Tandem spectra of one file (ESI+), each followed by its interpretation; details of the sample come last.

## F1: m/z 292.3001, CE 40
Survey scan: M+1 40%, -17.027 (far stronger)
strong (>30%): 55.0549 [C4H7+] 57.0706 [C4H9+] 67.0549 [C5H7+] 69.0705 [C5H9+] 81.0704 [C6H9+] 83.0860 [C6H11+] 95.0858 [C7H11+] 97.1015 [C7H13+] 109.1014 [C8H13+] 121.1013 [C9H13+] 135.1168 [C10H15+] 275.2733 [C20H35+ (NH3 lost)] 292.2998 [C20H38N+ precursor]
medium (5-30%): 71.0862 [C5H11+] 79.0548 [C6H7+] 93.0703 [C7H9+] 97.0652 107.0858 [C8H11+] 111.0807 111.1170 [C8H15+] 123.1169 [C9H15+] 149.1325 [C11H17+]
The ion is C20H38N+. Possibly formed in the source. Estimated probability 0.94. RT = 642 s

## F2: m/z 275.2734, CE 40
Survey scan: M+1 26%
strong (>30%): 275.2733 [C20H35+ precursor]
medium (5-30%): 55.0550 [C4H7+] 67.0549 [C5H7+] 69.0706 [C5H9+] 79.0548 [C6H7+] 81.0705 [C6H9+] 83.0861 [C6H11+] 93.0704 [C7H9+] 95.0860 [C7H11+] 107.0859 [C8H11+] 109.1015 [C8H13+] 121.1014 [C9H13+] 135.1169 [C10H15+] 149.1326 [C11H17+] 163.1482 [C12H19+]
weak (<5%): 57.0707 [C4H9+] 97.1016 [C7H13+] 123.1170 [C9H15+] 177.1639 [C13H21+ (C7H14 lost)] 191.1796 [C14H23+ (C6H12 lost)] 205.1955 [C15H25+ (C5H10 lost)] 219.2114 [C16H27+ (C4H8 lost)]
The ion is C20H35+. Estimated probability 1.00. RT = 640 s

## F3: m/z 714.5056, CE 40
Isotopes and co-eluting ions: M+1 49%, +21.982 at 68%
strong (>30%): 573.4877 [C37H65O4+]
medium (5-30%): 55.0550 [C4H7+] 57.0707 [C4H9+] 67.0550 [C5H7+] 69.0706 [C5H9+] 71.0862 [C5H11+] 79.0549 [C6H7+] 81.0704 [C6H9+] 93.0703 [C7H9+] 95.0860 [C7H11+] 107.0858 [C8H11+] 109.1014 [C8H13+] 121.1015 [C9H13+] 184.0729 [C5H15NO4P+] 300.9607 574.4951 [C33H69NO4P+]
weak (<5%): 83.0862 [C6H11+] 85.1015 [C6H13+] 135.1172 [C10H15+]
The ion is C39H73NO8P+. Class: Glycerophospholipids. Estimated probability 0.99. RT = 641 s

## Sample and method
Organism: Triticum aestivum
Acquired on: Thermo Q Exactive HF-X Orbitrap
This injection: method: positive polarity, C18; strain: Zhengmai 7698; extract: 80% methanol; material: grain; cultivar: ZM7698; chromatography: Reversed phase; Thermo Hypersil GOLD C18 (100 x 2.1mm, 1.9um)
Data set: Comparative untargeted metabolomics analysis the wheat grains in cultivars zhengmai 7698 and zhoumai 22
